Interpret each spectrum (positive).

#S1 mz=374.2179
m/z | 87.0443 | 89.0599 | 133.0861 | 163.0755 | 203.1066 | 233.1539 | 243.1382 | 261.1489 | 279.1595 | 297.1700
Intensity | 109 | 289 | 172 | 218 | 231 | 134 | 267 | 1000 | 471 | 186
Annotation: Likely formula C18H28O7 ([M+NH4]+, ion C18H32NO7+). Retention time: 362 s.
Peak assignments: 297.1700: C16H25O5+ (loss of C2H7NO2) | 279.1595: C16H23O4+ (loss of C2H9NO3) | 261.1489: C16H21O3+ | 243.1382: C16H19O2+ | 233.1539: C15H21O2+ | 203.1066: C13H15O2+ | 163.0755: C10H11O2+ | 89.0599: C4H9O2+ | 87.0443: C4H7O2+

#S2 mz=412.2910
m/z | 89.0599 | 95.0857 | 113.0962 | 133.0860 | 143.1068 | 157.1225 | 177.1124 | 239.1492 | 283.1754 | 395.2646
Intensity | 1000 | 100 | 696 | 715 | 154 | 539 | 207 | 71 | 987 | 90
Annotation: Likely formula C19H38O8 ([M+NH4]+, ion C19H42NO8+). Retention time: 362 s.
Peak assignments: 395.2646: C19H39O8+ (loss of NH3) | 283.1754: C12H27O7+ | 239.1492: C10H23O6+ | 177.1124: C8H17O4+ | 157.1225: C9H17O2+ | 143.1068: C8H15O2+ | 113.0962: C7H13O+ | 95.0857: C7H11+ | 89.0599: C4H9O2+

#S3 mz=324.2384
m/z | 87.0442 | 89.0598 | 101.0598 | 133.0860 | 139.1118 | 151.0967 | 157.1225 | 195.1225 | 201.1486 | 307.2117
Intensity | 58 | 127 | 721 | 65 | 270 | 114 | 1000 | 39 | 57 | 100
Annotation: Likely formula C15H30O6 ([M+NH4]+, ion C15H34NO6+). Retention time: 363 s.
Peak assignments: 307.2117: C15H31O6+ (loss of NH3) | 157.1225: C9H17O2+ | 151.0967: C6H15O4+ | 139.1118: C9H15O+ | 101.0598: C5H9O2+ | 89.0598: C4H9O2+ | 87.0442: C4H7O2+

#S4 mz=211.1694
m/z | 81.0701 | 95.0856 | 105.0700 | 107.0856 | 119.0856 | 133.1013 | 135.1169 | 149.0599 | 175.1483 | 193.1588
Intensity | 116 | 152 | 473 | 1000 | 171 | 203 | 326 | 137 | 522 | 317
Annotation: Likely formula C13H22O2 ([M+H]+, ion C13H23O2+). Retention time: 371 s.
Peak assignments: 193.1588: C13H21O+ (loss of H2O) | 175.1483: C13H19+ (loss of 2 H2O) | 135.1169: C10H15+ (loss of C3H8O2) | 107.0856: C8H11+ | 105.0700: C8H9+ | 95.0856: C7H11+ | 81.0701: C6H9+

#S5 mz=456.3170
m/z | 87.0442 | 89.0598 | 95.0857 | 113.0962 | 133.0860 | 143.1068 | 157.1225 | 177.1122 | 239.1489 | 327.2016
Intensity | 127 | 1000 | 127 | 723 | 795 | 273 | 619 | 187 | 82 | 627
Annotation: Likely formula C21H42O9 ([M+NH4]+, ion C21H46NO9+). Retention time: 371 s.
Peak assignments: 327.2016: C14H31O8+ | 239.1489: C10H23O6+ | 177.1122: C8H17O4+ | 157.1225: C9H17O2+ | 143.1068: C8H15O2+ | 113.0962: C7H13O+ | 95.0857: C7H11+ | 89.0598: C4H9O2+ | 87.0442: C4H7O2+

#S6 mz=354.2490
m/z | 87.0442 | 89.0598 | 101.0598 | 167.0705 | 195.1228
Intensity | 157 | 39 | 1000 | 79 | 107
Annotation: Likely formula C16H32O7 ([M+NH4]+, ion C16H36NO7+). Retention time: 371 s.
Peak assignments: 195.1228: C8H19O5+ | 167.0705: C9H11O3+ | 101.0598: C5H9O2+ | 87.0442: C4H7O2+

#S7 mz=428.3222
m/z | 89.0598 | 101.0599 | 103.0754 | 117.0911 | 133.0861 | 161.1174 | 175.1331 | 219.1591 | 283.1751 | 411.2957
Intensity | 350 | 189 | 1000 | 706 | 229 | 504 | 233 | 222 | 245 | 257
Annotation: Likely formula C20H42O8 ([M+NH4]+, ion C20H46NO8+). Retention time: 372 s.
Peak assignments: 411.2957: C20H43O8+ (loss of NH3) | 283.1751: C12H27O7+ | 219.1591: C11H23O4+ | 175.1331: C9H19O3+ | 161.1174: C8H17O3+ | 117.0911: C6H13O2+ | 103.0754: C5H11O2+ | 101.0599: C5H9O2+ | 89.0598: C4H9O2+

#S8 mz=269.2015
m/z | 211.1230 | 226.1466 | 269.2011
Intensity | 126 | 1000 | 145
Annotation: Likely formula C18H24N2 ([M+H]+, ion C18H25N2+). Retention time: 375 s.
Peak assignments: 269.2011: C18H25N2+ (precursor) | 226.1466: C15H18N2+• | 211.1230: C14H15N2+ (loss of C4H10)
Ranked candidates for C18H24N2 [M+H]+: 22% 4-N-phenyl-1-N,4-N-di(propan-2-yl)benzene-1,4-diamine, CC(C)Nc1ccc(N(c2ccccc2)C(C)C)cc1 | 3% N-propan-2-yl-4-[4-(propan-2-ylamino)phenyl]aniline, CC(C)Nc1ccc(-c2ccc(NC(C)C)cc2)cc1 | 75% not listed

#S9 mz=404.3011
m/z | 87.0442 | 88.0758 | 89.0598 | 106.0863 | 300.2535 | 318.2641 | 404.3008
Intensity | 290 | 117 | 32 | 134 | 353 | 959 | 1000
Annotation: Formula only (level 4): ion C21H42NO6+; adduct uncertain. Retention time: 376 s.
Peak assignments: 404.3008: C21H42NO6+ (precursor) | 318.2641: C17H36NO4+ (loss of C4H6O2) | 300.2535: C17H34NO3+ | 87.0442: C4H7O2+

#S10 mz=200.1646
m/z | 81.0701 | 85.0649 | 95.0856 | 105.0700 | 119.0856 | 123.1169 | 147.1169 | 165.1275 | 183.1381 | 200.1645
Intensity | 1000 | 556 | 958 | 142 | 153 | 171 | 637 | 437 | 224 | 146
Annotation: Composition C11H22NO2+; not identified further. Retention time: 376 s.
Peak assignments: 200.1645: C11H22NO2+ (precursor) | 183.1381: C11H19O2+ (loss of NH3) | 165.1275: C11H17O+ (loss of H2O + NH3) | 147.1169: C11H15+ (loss of 2 H2O + NH3) | 123.1169: C9H15+ (loss of C2H7NO2) | 119.0856: C9H11+ (loss of C2H11NO2) | 105.0700: C8H9+ (loss of C3H13NO2) | 95.0856: C7H11+ | 85.0649: C5H9O+ | 81.0701: C6H9+

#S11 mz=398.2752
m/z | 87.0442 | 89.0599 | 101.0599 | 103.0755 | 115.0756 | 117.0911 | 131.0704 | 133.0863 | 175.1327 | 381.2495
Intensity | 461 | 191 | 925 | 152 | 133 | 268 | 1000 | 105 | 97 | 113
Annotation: Likely formula C18H36O8 ([M+NH4]+, ion C18H40NO8+). Retention time: 377 s.
Peak assignments: 381.2495: C18H37O8+ (loss of NH3) | 175.1327: C9H19O3+ | 131.0704: C6H11O3+ | 117.0911: C6H13O2+ | 115.0756: C6H11O2+ | 103.0755: C5H11O2+ | 101.0599: C5H9O2+ | 89.0599: C4H9O2+ | 87.0442: C4H7O2+

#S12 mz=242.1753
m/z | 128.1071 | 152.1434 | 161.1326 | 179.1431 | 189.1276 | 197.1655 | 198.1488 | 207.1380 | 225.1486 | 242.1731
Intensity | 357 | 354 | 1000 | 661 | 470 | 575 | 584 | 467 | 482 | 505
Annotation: Not annotated. Retention time: 379 s.

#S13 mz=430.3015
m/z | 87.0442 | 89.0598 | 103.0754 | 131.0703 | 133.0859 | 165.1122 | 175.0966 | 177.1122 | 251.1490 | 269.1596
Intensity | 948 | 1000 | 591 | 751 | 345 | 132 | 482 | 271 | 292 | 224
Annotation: Likely formula C19H40O9 ([M+NH4]+, ion C19H44NO9+). Retention time: 380 s.
Peak assignments: 269.1596: C11H25O7+ | 177.1122: C8H17O4+ | 175.0966: C8H15O4+ | 165.1122: C7H17O4+ | 131.0703: C6H11O3+ | 103.0754: C5H11O2+ | 89.0598: C4H9O2+ | 87.0442: C4H7O2+
Ranked candidates for C19H40O9 [M+NH4]+: 15% CC(CO)OCC(C)OCC(C)OCCOCCOCCOCCOCCO (in silico) | 7% CCCOCCOCCOCCOCCOCCOCCOCCOCCO | 4% CC(C)OCCOCCOCCOCCOCCOCCOCCOCCO | 3% CC(O)COC(C)COC(C)COCCOCCOCCOCCOCCO (in silico) | 71% not listed

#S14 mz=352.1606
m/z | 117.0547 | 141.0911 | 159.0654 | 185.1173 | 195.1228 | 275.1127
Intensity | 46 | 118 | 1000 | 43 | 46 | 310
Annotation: Composition C14H26NO9+; not identified further. Retention time: 382 s.
Peak assignments: 275.1127: C12H19O7+ (loss of C2H7NO2) | 195.1228: C8H19O5+ | 185.1173: C10H17O3+ | 159.0654: C7H11O4+ | 141.0911: C8H13O2+ | 117.0547: C5H9O3+

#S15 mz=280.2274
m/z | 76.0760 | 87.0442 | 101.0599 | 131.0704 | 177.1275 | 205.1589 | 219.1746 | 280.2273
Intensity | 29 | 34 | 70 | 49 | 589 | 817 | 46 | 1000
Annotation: Composition C17H30NO2+; not identified further. Retention time: 383 s.
Peak assignments: 280.2273: C17H30NO2+ (precursor) | 219.1746: C15H23O+ (loss of C2H7NO) | 205.1589: C14H21O+ (loss of C3H9NO) | 177.1275: C12H17O+ | 101.0599: C5H9O2+ | 87.0442: C4H7O2+

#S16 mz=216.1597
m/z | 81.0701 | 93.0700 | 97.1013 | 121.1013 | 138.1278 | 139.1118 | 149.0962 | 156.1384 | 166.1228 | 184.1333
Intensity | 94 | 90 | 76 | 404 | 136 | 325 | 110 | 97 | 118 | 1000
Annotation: Likely formula C11H21NO3 ([M+H]+, ion C11H22NO3+). Retention time: 384 s.
Peak assignments: 184.1333: C10H18NO2+ (loss of CH4O) | 166.1228: C10H16NO+ (loss of CH6O2) | 156.1384: C9H18NO+ (loss of C2H4O2) | 149.0962: C10H13O+ (loss of CH9NO2) | 139.1118: C9H15O+ (loss of C2H7NO2) | 138.1278: C9H16N+ (loss of C2H6O3) | 121.1013: C9H13+ (loss of C2H9NO3) | 97.1013: C7H13+ | 93.0700: C7H9+ | 81.0701: C6H9+

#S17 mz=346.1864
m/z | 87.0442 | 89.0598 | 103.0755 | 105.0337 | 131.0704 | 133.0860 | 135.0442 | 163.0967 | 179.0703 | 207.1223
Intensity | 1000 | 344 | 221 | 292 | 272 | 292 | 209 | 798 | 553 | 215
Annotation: Likely formula C16H24O7 ([M+NH4]+, ion C16H28NO7+). Retention time: 385 s.
Peak assignments: 207.1223: C9H19O5+ | 179.0703: C10H11O3+ | 163.0967: C7H15O4+ | 135.0442: C8H7O2+ | 131.0704: C6H11O3+ | 105.0337: C7H5O+ | 103.0755: C5H11O2+ | 89.0598: C4H9O2+ | 87.0442: C4H7O2+

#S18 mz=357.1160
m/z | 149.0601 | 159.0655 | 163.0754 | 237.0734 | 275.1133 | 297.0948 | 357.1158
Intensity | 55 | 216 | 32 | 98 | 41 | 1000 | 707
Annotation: Likely formula C14H22O9 ([M+Na]+, ion C14H22NaO9+). Retention time: 388 s.
Peak assignments: 357.1158: C14H22NaO9+ (precursor) | 297.0948: C12H18NaO7+ (loss of C2H4O2) | 275.1133: C12H19O7+ (loss of C2H3NaO2) | 237.0734: C10H14NaO5+ | 159.0655: C7H11O4+ | 149.0601: C9H9O2+
Ranked candidates for C14H22O9 [M+Na]+: 43% [2-acetyloxy-3-(2,3-diacetyloxypropoxy)propyl] acetate, CC(=O)OCC(COCC(COC(C)=O)OC(C)=O)OC(C)=O | 13% CC(=O)OCC(COC(C)=O)OCC(COC(C)=O)OC(C)=O | 9% CC(=O)OCC(COC(C)=O)OC(COC(C)=O)COC(C)=O | 35% not listed

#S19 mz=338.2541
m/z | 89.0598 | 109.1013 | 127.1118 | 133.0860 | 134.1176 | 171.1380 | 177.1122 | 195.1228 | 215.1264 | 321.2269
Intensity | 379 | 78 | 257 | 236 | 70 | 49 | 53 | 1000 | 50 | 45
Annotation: Ion formula probably C16H36NO6+. Retention time: 390 s.
Peak assignments: 321.2269: C16H33O6+ (loss of NH3) | 195.1228: C8H19O5+ | 177.1122: C8H17O4+ | 171.1380: C10H19O2+ | 134.1176: C6H16NO2+ | 127.1118: C8H15O+ | 109.1013: C8H13+ | 89.0598: C4H9O2+

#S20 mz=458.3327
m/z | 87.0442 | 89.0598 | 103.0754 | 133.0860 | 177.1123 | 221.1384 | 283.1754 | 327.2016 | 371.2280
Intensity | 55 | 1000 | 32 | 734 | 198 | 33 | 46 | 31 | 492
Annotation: Likely formula C21H44O9 ([M+NH4]+, ion C21H48NO9+). Retention time: 391 s.
Peak assignments: 371.2280: C16H35O9+ (loss of C5H13N) | 283.1754: C12H27O7+ | 177.1123: C8H17O4+ | 89.0598: C4H9O2+ | 87.0442: C4H7O2+
Ranked candidates for C21H44O9 [M+NH4]+: 10% CCCCOCC(C)OCCOCCOCCOCCOCCOCCOCCO (in silico) | 10% CCCCCOCCOCCOCCOCCOCCOCCOCCOCCO | 6% CCC(C)COCCOCCOCCOCCOCCOCCOCCOCCO | 5% CC(C)CCOCCOCCOCCOCCOCCOCCOCCOCCO | 69% not listed

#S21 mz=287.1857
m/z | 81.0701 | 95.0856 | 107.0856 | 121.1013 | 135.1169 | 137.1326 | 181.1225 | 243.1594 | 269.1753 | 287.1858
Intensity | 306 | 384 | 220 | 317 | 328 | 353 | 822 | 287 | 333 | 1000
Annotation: Ion formula probably C15H27O5+. Retention time: 392 s.
Peak assignments: 287.1858: C15H27O5+ (precursor) | 269.1753: C15H25O4+ (loss of H2O) | 243.1594: C13H23O4+ (loss of C2H4O) | 181.1225: C11H17O2+ | 137.1326: C10H17+ | 135.1169: C10H15+ | 121.1013: C9H13+ | 107.0856: C8H11+ | 95.0856: C7H11+ | 81.0701: C6H9+
Ranked candidates for C15H26O5 [M+H]+: 13% COC1OC2(C)OOC13C(CCO)CCCC3CC2C | 87% not listed

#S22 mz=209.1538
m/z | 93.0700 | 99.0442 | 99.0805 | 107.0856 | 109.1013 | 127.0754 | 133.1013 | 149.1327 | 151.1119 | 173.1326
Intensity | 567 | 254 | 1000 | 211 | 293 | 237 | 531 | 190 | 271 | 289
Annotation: Likely formula C13H20O2 ([M+H]+, ion C13H21O2+). Retention time: 393 s.
Peak assignments: 173.1326: C13H17+ (loss of 2 H2O) | 151.1119: C10H15O+ (loss of C3H6O) | 149.1327: C11H17+ (loss of C2H4O2) | 127.0754: C7H11O2+ (loss of C6H10) | 109.1013: C8H13+ | 107.0856: C8H11+ | 99.0805: C6H11O+ | 99.0442: C5H7O2+ | 93.0700: C7H9+

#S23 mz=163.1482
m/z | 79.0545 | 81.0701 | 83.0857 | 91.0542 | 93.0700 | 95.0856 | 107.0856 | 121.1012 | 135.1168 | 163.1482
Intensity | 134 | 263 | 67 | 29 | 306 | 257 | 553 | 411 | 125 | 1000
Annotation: Composition C12H19+; not identified further. May be an in-source fragment. Retention time: 396 s.
Peak assignments: 163.1482: C12H19+ (precursor) | 135.1168: C10H15+ (loss of C2H4) | 121.1012: C9H13+ (loss of C3H6) | 107.0856: C8H11+ (loss of C4H8) | 95.0856: C7H11+ (loss of C5H8) | 93.0700: C7H9+ (loss of C5H10) | 91.0542: C7H7+ (loss of C5H12) | 83.0857: C6H11+ (loss of C6H8) | 81.0701: C6H9+ (loss of C6H10) | 79.0545: C6H7+ (loss of C6H12)

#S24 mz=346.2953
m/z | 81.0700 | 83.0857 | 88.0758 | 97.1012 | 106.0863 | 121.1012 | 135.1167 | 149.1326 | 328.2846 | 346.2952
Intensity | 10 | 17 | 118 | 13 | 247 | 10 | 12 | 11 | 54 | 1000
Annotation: Composition C19H40NO4+; not identified further. Retention time: 397 s.
Peak assignments: 346.2952: C19H40NO4+ (precursor) | 328.2846: C19H38NO3+ (loss of H2O) | 149.1326: C11H17+ | 135.1167: C10H15+ | 121.1012: C9H13+ | 106.0863: C4H12NO2+ | 97.1012: C7H13+ | 88.0758: C4H10NO+ | 83.0857: C6H11+

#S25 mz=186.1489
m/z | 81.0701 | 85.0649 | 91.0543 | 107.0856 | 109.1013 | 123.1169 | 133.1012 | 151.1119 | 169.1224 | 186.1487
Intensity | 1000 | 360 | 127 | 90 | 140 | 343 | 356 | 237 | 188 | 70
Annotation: Composition C10H20NO2+; not identified further. Retention time: 398 s.
Peak assignments: 186.1487: C10H20NO2+ (precursor) | 169.1224: C10H17O2+ (loss of NH3) | 151.1119: C10H15O+ (loss of H2O + NH3) | 123.1169: C9H15+ (loss of CH5NO2) | 109.1013: C8H13+ (loss of C2H7NO2) | 107.0856: C8H11+ (loss of C2H9NO2) | 91.0543: C7H7+ (loss of C3H13NO2) | 85.0649: C5H9O+ | 81.0701: C6H9+

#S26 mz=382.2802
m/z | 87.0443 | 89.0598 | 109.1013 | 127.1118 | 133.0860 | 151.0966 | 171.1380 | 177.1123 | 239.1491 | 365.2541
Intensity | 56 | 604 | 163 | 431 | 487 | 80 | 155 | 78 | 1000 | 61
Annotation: Ion formula probably C18H40NO7+. Retention time: 399 s.
Peak assignments: 365.2541: C18H37O7+ (loss of NH3) | 239.1491: C10H23O6+ | 177.1123: C8H17O4+ | 171.1380: C10H19O2+ | 151.0966: C6H15O4+ | 127.1118: C8H15O+ | 109.1013: C8H13+ | 89.0598: C4H9O2+ | 87.0443: C4H7O2+

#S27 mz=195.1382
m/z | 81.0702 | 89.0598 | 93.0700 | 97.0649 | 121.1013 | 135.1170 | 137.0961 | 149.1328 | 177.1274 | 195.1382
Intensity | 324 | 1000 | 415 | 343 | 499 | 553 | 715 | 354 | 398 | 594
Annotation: Composition C12H19O2+; not identified further. Retention time: 399 s.
Peak assignments: 195.1382: C12H19O2+ (precursor) | 177.1274: C12H17O+ (loss of H2O) | 149.1328: C11H17+ (loss of CH2O2) | 137.0961: C9H13O+ (loss of C3H6O) | 135.1170: C10H15+ (loss of C2H4O2) | 121.1013: C9H13+ (loss of C3H6O2) | 97.0649: C6H9O+ (loss of C6H10O) | 93.0700: C7H9+ | 81.0702: C6H9+

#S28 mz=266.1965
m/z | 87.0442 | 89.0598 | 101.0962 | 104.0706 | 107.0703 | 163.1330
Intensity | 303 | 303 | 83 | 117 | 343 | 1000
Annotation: Ion formula probably C12H28NO5+. Retention time: 400 s.
Peak assignments: 163.1330: C8H19O3+ | 107.0703: C4H11O3+ | 104.0706: C4H10NO2+ | 101.0962: C6H13O+ | 89.0598: C4H9O2+ | 87.0442: C4H7O2+

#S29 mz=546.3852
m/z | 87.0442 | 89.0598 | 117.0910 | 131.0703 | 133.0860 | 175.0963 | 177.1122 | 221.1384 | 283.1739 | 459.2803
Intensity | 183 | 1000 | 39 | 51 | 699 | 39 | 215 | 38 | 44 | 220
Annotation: Likely formula C25H52O11 ([M+NH4]+, ion C25H56NO11+). Likely class: Organooxygen compounds. Retention time: 404 s.
Peak assignments: 459.2803: C20H43O11+ (loss of C5H13N) | 177.1122: C8H17O4+ | 131.0703: C6H11O3+ | 89.0598: C4H9O2+ | 87.0442: C4H7O2+
Ranked candidates for C25H52O11 [M+NH4]+: 11% CC(CO)OCC(C)OCC(C)OCC(C)OCC(C)OCCOCCOCCOCCOCCO (in silico) | 5% CC(O)COC(C)COC(C)COC(C)COC(C)COCCOCCOCCOCCOCCO (in silico) | 84% not listed

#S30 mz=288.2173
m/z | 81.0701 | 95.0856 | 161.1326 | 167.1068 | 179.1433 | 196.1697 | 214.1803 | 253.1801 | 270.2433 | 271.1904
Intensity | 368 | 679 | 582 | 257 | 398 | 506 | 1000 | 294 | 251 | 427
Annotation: Composition C15H30NO4+; not identified further. Retention time: 405 s.
Peak assignments: 271.1904: C15H27O4+ (loss of NH3) | 253.1801: C15H25O3+ (loss of H2O + NH3) | 214.1803: C12H24NO2+ (loss of C3H6O2) | 196.1697: C12H22NO+ (loss of C3H8O3) | 179.1433: C12H19O+ | 161.1326: C12H17+ | 95.0856: C7H11+ | 81.0701: C6H9+

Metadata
Source given for the study: Ocean Environmental Samples
Acquired on: Q Exactive
Study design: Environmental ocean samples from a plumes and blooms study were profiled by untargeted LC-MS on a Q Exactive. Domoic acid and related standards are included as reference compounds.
Method: Q Exactive LC-MS
Data set: 220420 PlumesBlooms EnvMetabOrbi
Keywords: Ocean
